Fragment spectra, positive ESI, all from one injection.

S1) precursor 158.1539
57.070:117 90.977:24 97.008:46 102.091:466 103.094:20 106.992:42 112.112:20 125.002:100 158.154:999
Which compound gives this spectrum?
Ion formula C9H20NO+; adduct and structure open. Estimated probability 1.00. RT = 2.3 min.
Fragment ions: m/z 57.070 C4H9+; m/z 102.091 C5H12NO+; m/z 112.112 C7H14N+; m/z 158.154 precursor

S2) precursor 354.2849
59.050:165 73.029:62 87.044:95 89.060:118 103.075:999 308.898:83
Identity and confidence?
Ion C17H40NO6+, likely [M+NH4]+ of C17H36O6; structure open. Estimated probability 0.93. RT = 2.5 min.
Structure candidates for C17H36O6 [M+NH4]+, most likely first: CCCCOCCOCCOCOCCOCCOCCCC (0.34); not listed (0.66)
Fragment ions: m/z 59.050 C3H7O+; m/z 73.029 C3H5O2+; m/z 87.044 C4H7O2+; m/z 89.060 C4H9O2+; m/z 103.075 C5H11O2+

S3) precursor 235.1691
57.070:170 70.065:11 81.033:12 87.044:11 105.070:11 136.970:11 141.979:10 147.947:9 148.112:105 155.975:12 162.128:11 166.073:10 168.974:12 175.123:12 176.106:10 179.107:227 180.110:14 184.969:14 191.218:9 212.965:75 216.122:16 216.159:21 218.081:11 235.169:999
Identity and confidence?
Ion C15H23O2+, likely [M+H]+ of C15H22O2; structure open. Estimated probability 0.90. RT = 2.5 min.
Structure candidates for C15H22O2 [M+H]+, most likely first: 3,5-Ditert-butyl-4-hydroxybenzaldehyde, CC(C)(C)c1cc(C=O)cc(C(C)(C)C)c1O (0.18); 3,5-Di-tert-butylsalicylaldehyde, CC(C)(C)c1cc(C=O)c(O)c(C(C)(C)C)c1 (0.05); not listed (0.77)
Fragment ions: m/z 57.070 C4H9+; m/z 81.033 C5H5O+; m/z 87.044 C4H7O2+; m/z 105.070 C8H9+; m/z 179.107 C11H15O2+; m/z 235.169 precursor

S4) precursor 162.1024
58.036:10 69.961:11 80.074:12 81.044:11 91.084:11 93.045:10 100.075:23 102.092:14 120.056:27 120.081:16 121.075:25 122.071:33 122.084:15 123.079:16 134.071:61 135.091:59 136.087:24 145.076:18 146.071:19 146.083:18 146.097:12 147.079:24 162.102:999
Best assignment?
Ion formula C9H12N3+; adduct and structure open. Estimated probability 0.98. RT = 2.7 min.
Fragment ions: m/z 81.044 C4H5N2+; m/z 93.045 C5H5N2+; m/z 120.056 C6H6N3+; m/z 120.081 C8H10N+; m/z 121.075 C7H9N2+; m/z 122.071 C6H8N3+; m/z 122.084 C7H10N2+•; m/z 123.079 C6H9N3+•; m/z 134.071 C7H8N3+; m/z 135.091 C8H11N2+; m/z 136.087 C7H10N3+; m/z 145.076 C9H9N2+; m/z 146.071 C8H8N3+; m/z 146.083 C9H10N2+•; m/z 147.079 C8H9N3+•; m/z 162.102 precursor

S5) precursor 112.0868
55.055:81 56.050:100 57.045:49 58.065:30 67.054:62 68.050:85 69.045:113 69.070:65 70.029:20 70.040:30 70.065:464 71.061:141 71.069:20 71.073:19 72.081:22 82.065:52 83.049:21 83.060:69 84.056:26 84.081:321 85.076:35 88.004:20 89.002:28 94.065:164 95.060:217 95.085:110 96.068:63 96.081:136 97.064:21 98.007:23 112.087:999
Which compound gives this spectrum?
Ion formula C5H10N3+; adduct and structure open. Estimated probability 0.99. RT = 2.7 min.
Fragment ions: m/z 55.055 C4H7+; m/z 56.050 C3H6N+; m/z 57.045 C2H5N2+; m/z 58.065 C3H8N+; m/z 68.050 C4H6N+; m/z 69.045 C3H5N2+; m/z 70.065 C4H8N+; m/z 71.061 C3H7N2+; m/z 72.081 C4H10N+; m/z 83.060 C4H7N2+; m/z 84.056 C3H6N3+; m/z 85.076 C4H9N2+; m/z 95.060 C5H7N2+; m/z 112.087 precursor

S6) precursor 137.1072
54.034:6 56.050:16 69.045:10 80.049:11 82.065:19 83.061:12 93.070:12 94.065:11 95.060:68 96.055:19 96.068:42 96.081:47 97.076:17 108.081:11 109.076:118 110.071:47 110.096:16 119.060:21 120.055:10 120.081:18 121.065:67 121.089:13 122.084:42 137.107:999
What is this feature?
Ion formula C8H13N2+; adduct and structure open. Estimated probability 0.98. RT = 2.8 min.
Fragment ions: m/z 54.034 C3H4N+; m/z 56.050 C3H6N+; m/z 69.045 C3H5N2+; m/z 80.049 C5H6N+; m/z 82.065 C5H8N+; m/z 83.061 C4H7N2+; m/z 93.070 C7H9+; m/z 94.065 C6H8N+; m/z 95.060 C5H7N2+; m/z 96.081 C6H10N+; m/z 97.076 C5H9N2+; m/z 108.081 C7H10N+; m/z 109.076 C6H9N2+; m/z 110.096 C7H12N+; m/z 120.081 C8H10N+; m/z 121.089 C8H11N+•; m/z 122.084 C7H10N2+•; m/z 137.107 precursor

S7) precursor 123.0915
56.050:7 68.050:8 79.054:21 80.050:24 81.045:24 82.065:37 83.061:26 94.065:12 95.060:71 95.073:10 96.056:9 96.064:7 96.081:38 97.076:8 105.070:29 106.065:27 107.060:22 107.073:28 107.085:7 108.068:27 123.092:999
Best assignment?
Ion formula C7H11N2+; adduct and structure open. Estimated probability 1.00. RT = 2.8 min.
Fragment ions: m/z 56.050 C3H6N+; m/z 68.050 C4H6N+; m/z 79.054 C6H7+; m/z 80.050 C5H6N+; m/z 81.045 C4H5N2+; m/z 82.065 C5H8N+; m/z 83.061 C4H7N2+; m/z 94.065 C6H8N+; m/z 95.060 C5H7N2+; m/z 96.081 C6H10N+; m/z 97.076 C5H9N2+; m/z 106.065 C7H8N+; m/z 107.060 C6H7N2+; m/z 107.073 C7H9N+•; m/z 108.068 C6H8N2+•; m/z 123.092 precursor

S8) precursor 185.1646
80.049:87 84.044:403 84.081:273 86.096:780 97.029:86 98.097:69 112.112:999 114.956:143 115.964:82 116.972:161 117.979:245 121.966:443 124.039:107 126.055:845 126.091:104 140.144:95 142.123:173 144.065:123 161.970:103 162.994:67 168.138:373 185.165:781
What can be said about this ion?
Ion formula C10H21N2O+; adduct and structure open. Estimated probability 0.99. RT = 2.9 min.
Fragment ions: m/z 80.049 C5H6N+; m/z 84.044 C4H6NO+; m/z 84.081 C5H10N+; m/z 86.096 C5H12N+; m/z 98.097 C6H12N+; m/z 112.112 C7H14N+; m/z 126.091 C7H12NO+; m/z 140.144 C9H18N+; m/z 142.123 C8H16NO+; m/z 168.138 C10H18NO+; m/z 185.165 precursor

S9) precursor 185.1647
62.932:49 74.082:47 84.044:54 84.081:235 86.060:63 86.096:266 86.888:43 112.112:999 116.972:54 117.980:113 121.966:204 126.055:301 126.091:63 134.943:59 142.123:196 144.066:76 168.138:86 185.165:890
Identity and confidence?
Ion formula C10H21N2O+; adduct and structure open. Estimated probability 0.99. RT = 4.2 min.
Fragment ions: m/z 84.044 C4H6NO+; m/z 84.081 C5H10N+; m/z 86.060 C4H8NO+; m/z 86.096 C5H12N+; m/z 112.112 C7H14N+; m/z 126.091 C7H12NO+; m/z 142.123 C8H16NO+; m/z 168.138 C10H18NO+; m/z 185.165 precursor

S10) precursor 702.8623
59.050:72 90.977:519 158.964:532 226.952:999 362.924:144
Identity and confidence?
Unassigned. RT = 4.6 min

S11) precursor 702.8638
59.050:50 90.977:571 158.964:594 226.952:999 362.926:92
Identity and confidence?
No annotation. RT = 4.8 min

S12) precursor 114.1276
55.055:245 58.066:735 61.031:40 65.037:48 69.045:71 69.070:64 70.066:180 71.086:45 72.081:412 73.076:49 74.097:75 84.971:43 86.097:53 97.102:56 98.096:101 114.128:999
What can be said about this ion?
Ion formula C7H16N+; adduct and structure open. Estimated probability 0.98. RT = 4.8 min.
Fragment ions: m/z 55.055 C4H7+; m/z 58.066 C3H8N+; m/z 69.070 C5H9+; m/z 70.066 C4H8N+; m/z 71.086 C5H11+; m/z 72.081 C4H10N+; m/z 74.097 C4H12N+; m/z 86.097 C5H12N+; m/z 97.102 C7H13+; m/z 98.096 C6H12N+; m/z 114.128 precursor

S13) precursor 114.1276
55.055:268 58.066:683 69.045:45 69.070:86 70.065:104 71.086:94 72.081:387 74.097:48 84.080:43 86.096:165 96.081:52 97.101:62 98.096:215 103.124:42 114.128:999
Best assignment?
Ion formula C7H16N+; adduct and structure open. Estimated probability 0.98. RT = 5.2 min.
Fragment ions: m/z 55.055 C4H7+; m/z 58.066 C3H8N+; m/z 69.070 C5H9+; m/z 70.065 C4H8N+; m/z 71.086 C5H11+; m/z 72.081 C4H10N+; m/z 74.097 C4H12N+; m/z 84.080 C5H10N+; m/z 86.096 C5H12N+; m/z 97.101 C7H13+; m/z 98.096 C6H12N+; m/z 114.128 precursor

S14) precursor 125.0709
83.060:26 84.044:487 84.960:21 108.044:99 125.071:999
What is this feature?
Ion formula C6H9N2O+; adduct and structure open. Estimated probability 1.00. RT = 5.9 min.
Fragment ions: m/z 83.060 C4H7N2+; m/z 84.044 C4H6NO+; m/z 108.044 C6H6NO+; m/z 125.071 precursor

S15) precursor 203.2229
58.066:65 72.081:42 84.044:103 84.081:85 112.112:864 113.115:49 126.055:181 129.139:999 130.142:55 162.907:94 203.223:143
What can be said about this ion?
[M+H]+, C10H26N4, NCCCNCCCCNCCCN, Spermine [level 2]. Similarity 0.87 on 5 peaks. RT = 6.0 min.
Fragment ions: m/z 58.066 C3H8N+; m/z 72.081 C4H10N+; m/z 84.081 C5H10N+; m/z 129.139 C7H17N2+ (*CCCCNCCCN); m/z 203.223 precursor

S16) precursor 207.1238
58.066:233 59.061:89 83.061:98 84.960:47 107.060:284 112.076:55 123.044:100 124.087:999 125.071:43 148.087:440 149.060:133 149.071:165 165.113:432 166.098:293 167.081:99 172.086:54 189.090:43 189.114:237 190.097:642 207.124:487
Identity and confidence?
Ion formula C10H15N4O+; adduct and structure open. Estimated probability 1.00. RT = 6.0 min.
Fragment ions: m/z 58.066 C3H8N+; m/z 59.061 C2H7N2+; m/z 83.061 C4H7N2+; m/z 107.060 C6H7N2+; m/z 112.076 C6H10NO+; m/z 124.087 C6H10N3+; m/z 125.071 C6H9N2O+; m/z 148.087 C8H10N3+; m/z 149.071 C8H9N2O+; m/z 165.113 C8H13N4+; m/z 166.098 C8H12N3O+; m/z 172.086 C10H10N3+; m/z 189.114 C10H13N4+; m/z 190.097 C10H12N3O+; m/z 207.124 precursor

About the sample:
MS platform: Q Exactive
Study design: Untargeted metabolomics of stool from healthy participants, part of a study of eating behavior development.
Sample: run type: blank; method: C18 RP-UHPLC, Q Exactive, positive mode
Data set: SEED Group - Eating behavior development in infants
